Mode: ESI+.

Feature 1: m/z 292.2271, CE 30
55.0550 ... 152 <C4H7+>
57.0706 ... 120 <C4H9+>
67.0549 ... 191 <C5H7+>
79.0548 ... 162 <C6H7+>
81.0704 ... 269 <C6H9+>
83.0861 ... 169 <C6H11+>
91.0548 ... 158 <C7H7+>
93.0704 ... 302 <C7H9+>
95.0497 ... 117 <C6H7O+>
95.0860 ... 232 <C7H11+>
97.1016 ... 114 <C7H13+>
105.0703 ... 196 <C8H9+>
107.0495 ... 155 <C7H7O+>
107.0859 ... 304 <C8H11+>
109.1015 ... 117 <C8H13+>
119.0857 ... 155 <C9H11+>
121.1014 ... 163 <C9H13+>
125.0961 ... 124 <C8H13O+>
131.0858 ... 131 <C10H11+>
133.1014 ... 176 <C10H13+>
135.0805 ... 190 <C9H11O+>
137.0961 ... 175 <C9H13O+>
145.1013 ... 188 <C11H13+>
149.0961 ... 235 <C10H13O+>
151.1118 ... 165 <C10H15O+>
156.1021 ... 120 <C8H14NO2+>
159.1169 ... 202 <C12H15+>
163.1118 ... 237 <C11H15O+>
165.1273 ... 159 <C11H17O+>
170.1175 ... 480 <C9H16NO2+>
173.1326 ... 118 <C13H17+>
175.1116 ... 111 <C12H15O+>
177.1273 ... 224 <C12H17O+>
257.1896 ... 279
275.2006 ... 999 <C18H27O2+ (loss of NH3)>
292.2271 ... 688 <precursor>
Annotation?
Composition C18H30NO2+; not identified further. (p = 0.96).

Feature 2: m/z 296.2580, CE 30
55.0185 ... 77 <C3H3O+>
55.0550 ... 124 <C4H7+>
57.0706 ... 509 <C4H9+>
67.0549 ... 479 <C5H7+>
69.0706 ... 343 <C5H9+>
71.0862 ... 104 <C5H11+>
79.0549 ... 180 <C6H7+>
81.0705 ... 586 <C6H9+>
83.0861 ... 284 <C6H11+>
85.1017 ... 129 <C6H13+>
93.0704 ... 303 <C7H9+>
95.0860 ... 529 <C7H11+>
97.0652 ... 78 <C6H9O+>
97.1017 ... 129 <C7H13+>
107.0859 ... 275 <C8H11+>
109.1015 ... 403 <C8H13+>
113.0964 ... 139 <C7H13O+>
119.0858 ... 106 <C9H11+>
121.1014 ... 366 <C9H13+>
123.1171 ... 145 <C9H15+>
127.1119 ... 379 <C8H15O+>
133.1014 ... 103 <C10H13+>
135.1169 ... 467 <C10H15+>
137.1326 ... 126 <C10H17+>
147.1169 ... 77 <C11H15+>
149.1325 ... 195 <C11H17+>
153.1273 ... 152 <C10H17O+>
161.1325 ... 97 <C12H17+>
167.1432 ... 123 <C11H19O+>
169.1226 ... 96 <C10H17O2+>
177.1641 ... 83 <C13H21+>
233.2264 ... 308 <C17H29+ (loss of CH5NO2)>
243.2108 ... 235 <C18H27+ (loss of 2 H2O + NH3)>
261.2214 ... 407 <C18H29O+ (loss of H2O + NH3)>
279.2319 ... 999 <C18H31O2+ (loss of NH3)>
296.2585 ... 469 <precursor>
What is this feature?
Composition C18H34NO2+; not identified further. (p = 1.00).

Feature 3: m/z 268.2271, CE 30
55.0186 ... 105 <C3H3O+>
55.0550 ... 169 <C4H7+>
57.0706 ... 228 <C4H9+>
67.0549 ... 349 <C5H7+>
69.0705 ... 205 <C5H9+>
71.0862 ... 242 <C5H11+>
79.0549 ... 166 <C6H7+>
81.0705 ... 494 <C6H9+>
83.0862 ... 142 <C6H11+>
85.0654 ... 92 <C5H9O+>
85.1018 ... 125 <C6H13+>
93.0704 ... 273 <C7H9+>
95.0861 ... 436 <C7H11+>
97.0654 ... 127 <C6H9O+>
97.1017 ... 138 <C7H13+>
99.0809 ... 332 <C6H11O+>
107.0860 ... 199 <C8H11+>
109.1015 ... 387 <C8H13+>
111.0809 ... 113 <C7H11O+>
113.0964 ... 260 <C7H13O+>
119.0858 ... 101 <C9H11+>
121.1014 ... 297 <C9H13+>
123.1170 ... 148 <C9H15+>
125.0963 ... 215 <C8H13O+>
127.1120 ... 133 <C8H15O+>
133.1013 ... 116 <C10H13+>
135.1170 ... 277 <C10H15+>
139.1117 ... 92 <C9H15O+>
149.1326 ... 109 <C11H17+>
153.1275 ... 106 <C10H17O+>
205.1951 ... 209 <C15H25+ (loss of CH5NO2)>
215.1794 ... 237 <C16H23+ (loss of 2 H2O + NH3)>
233.1899 ... 369 <C16H25O+ (loss of H2O + NH3)>
251.1646 ... 123
251.2005 ... 999 <C16H27O2+ (loss of NH3)>
268.2271 ... 335 <precursor>
What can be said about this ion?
Composition C16H30NO2+; not identified further. (p = 0.99).

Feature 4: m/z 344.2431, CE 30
55.0550 ... 622 <C4H7+>
67.0549 ... 775 <C5H7+>
69.0706 ... 384 <C5H9+>
79.0549 ... 488 <C6H7+>
81.0341 ... 488 <C5H5O+>
81.0705 ... 999 <C6H9+>
83.0497 ... 330 <C5H7O+>
83.0861 ... 606 <C6H11+>
85.0290 ... 307 <C4H5O2+>
91.0549 ... 423 <C7H7+>
93.0705 ... 788 <C7H9+>
95.0495 ... 498 <C6H7O+>
95.0861 ... 774 <C7H11+>
97.0652 ... 691 <C6H9O+>
97.1016 ... 298 <C7H13+>
105.0703 ... 341 <C8H9+>
107.0860 ... 490 <C8H11+>
109.0651 ... 548 <C7H9O+>
109.1015 ... 482 <C8H13+>
119.0858 ... 350 <C9H11+>
121.0651 ... 478 <C8H9O+>
121.1014 ... 477 <C9H13+>
125.0962 ... 344 <C8H13O+>
130.0863 ... 344
131.0858 ... 405 <C10H11+>
135.0809 ... 330 <C9H11O+>
135.1171 ... 313 <C10H15+>
149.0960 ... 341 <C10H13O+>
170.1176 ... 395 <C9H16NO2+>
212.1646 ... 353 <C12H22NO2+>
233.1529 ... 367
241.2357 ... 462
250.1801 ... 799 <C15H24NO2+ (loss of C3H10O3)>
251.1640 ... 836
291.1955 ... 559 <C18H27O3+ (loss of 2 H2O + NH3)>
308.2211 ... 338
Which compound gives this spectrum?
Composition C18H34NO5+; not identified further. (p = 1.00).

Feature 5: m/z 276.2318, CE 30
67.0549 ... 176 <C5H7+>
69.0706 ... 110 <C5H9+>
79.0549 ... 173 <C6H7+>
81.0705 ... 287 <C6H9+>
91.0549 ... 174 <C7H7+>
93.0704 ... 389 <C7H9+>
95.0861 ... 231 <C7H11+>
100.0761 ... 71 <C5H10NO+>
105.0703 ... 277 <C8H9+>
107.0860 ... 291 <C8H11+>
109.1016 ... 103 <C8H13+>
117.0701 ... 69 <C9H9+>
119.0858 ... 386 <C9H11+>
121.1014 ... 310 <C9H13+>
131.0858 ... 100 <C10H11+>
133.1014 ... 340 <C10H13+>
135.1170 ... 345 <C10H15+>
145.1012 ... 115 <C11H13+>
147.1169 ... 364 <C11H15+>
149.1327 ... 209 <C11H17+>
157.1014 ... 123
159.1167 ... 135 <C12H15+>
161.1325 ... 539 <C12H17+>
163.1483 ... 110 <C12H19+>
171.1169 ... 164
173.1326 ... 115 <C13H17+>
175.1115 ... 88 <C12H15O+>
175.1482 ... 500 <C13H19+>
185.1324 ... 163
199.1486 ... 85 <C15H19+ (loss of C3H11NO)>
215.1797 ... 71 <C16H23+ (loss of C2H7NO)>
217.1952 ... 426 <C16H25+ (loss of C2H5NO)>
231.2108 ... 147 <C17H27+ (loss of CH3NO)>
241.1951 ... 507 <C18H25+ (loss of H2O + NH3)>
259.2057 ... 969 <C18H27O+ (loss of NH3)>
276.2322 ... 999 <precursor>
Identity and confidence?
Composition C18H30NO+; not identified further. (p = 0.98).

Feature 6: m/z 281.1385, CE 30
55.0551 ... 35
57.0343 ... 157 <C3H5O+>
61.0292 ... 139 <C2H5O2+>
69.0343 ... 392 <C4H5O+>
73.0291 ... 35
81.0343 ... 54 <C5H5O+>
83.0499 ... 130 <C5H7O+>
85.0292 ... 138 <C4H5O2+>
91.0396 ... 112 <C3H7O3+>
99.0447 ... 43 <C5H7O2+>
107.0861 ... 507 <C8H11+>
111.0445 ... 114 <C6H7O2+>
119.0860 ... 84 <C9H11+>
129.0550 ... 126 <C6H9O3+>
135.0808 ... 999 <C9H11O+>
147.0654 ... 89 <C6H11O4+>
What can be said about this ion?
Composition C15H21O5+; not identified further. (p = 1.00).
Structure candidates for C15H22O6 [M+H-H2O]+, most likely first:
  Cc1ccc(C2OC(CO)C(O)C(C(O)CO)O2)cc1C, p=27%
  Cc1ccc(C2OCC(O)C(C(O)C(O)CO)O2)cc1C, p=9%
  Cc1ccc(C2OCC(O)C(C(O)C(O)CO)O2)c(C)c1, p=7%
  none of these, p=57%

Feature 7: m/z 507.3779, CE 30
81.0704 ... 10 <C6H9+>
95.0861 ... 9 <C7H11+>
126.8413 ... 10
147.0806 ... 8 <C10H11O+>
165.0910 ... 12 <C10H13O2+>
194.1153 ... 9 <C9H17NNaO2+>
210.1102 ... 200 <C9H17NNaO3+>
228.1234 ... 8
280.2643 ... 6
320.2558 ... 159
507.3773 ... 999 <precursor>
Which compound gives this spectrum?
Composition C27H52N2NaO5+; not identified further. This ion alone may not settle the call. (p = 0.92).

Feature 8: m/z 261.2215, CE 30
55.0550 ... 49 <C4H7+>
57.0706 ... 58 <C4H9+>
67.0550 ... 210 <C5H7+>
69.0707 ... 71 <C5H9+>
71.0864 ... 39 <C5H11+>
79.0549 ... 237 <C6H7+>
81.0706 ... 264 <C6H9+>
83.0862 ... 49 <C6H11+>
85.0656 ... 38 <C5H9O+>
85.1019 ... 41 <C6H13+>
91.0549 ... 94 <C7H7+>
93.0705 ... 388 <C7H9+>
95.0861 ... 206 <C7H11+>
99.0810 ... 38 <C6H11O+>
105.0704 ... 111 <C8H9+>
107.0861 ... 310 <C8H11+>
109.1017 ... 87 <C8H13+>
113.0965 ... 40 <C7H13O+>
117.0703 ... 47 <C9H9+>
119.0858 ... 93 <C9H11+>
121.1015 ... 307 <C9H13+>
131.0858 ... 130 <C10H11+>
133.1015 ... 78 <C10H13+>
135.1171 ... 248 <C10H15+>
145.1014 ... 134 <C11H13+>
147.1170 ... 101 <C11H15+>
149.1327 ... 189 <C11H17+>
159.1171 ... 105 <C12H15+>
161.1328 ... 90 <C12H17+>
163.1484 ... 192 <C12H19+ (loss of C6H10O)>
173.1328 ... 115 <C13H17+ (loss of C5H12O)>
175.1486 ... 48 <C13H19+ (loss of C5H10O)>
177.1640 ... 93 <C13H21+ (loss of C5H8O)>
187.1486 ... 83 <C14H19+ (loss of C4H10O)>
243.2110 ... 410 <C18H27+ (loss of H2O)>
261.2216 ... 999 <precursor>
What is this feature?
Composition C18H29O+; not identified further. (p = 1.00).
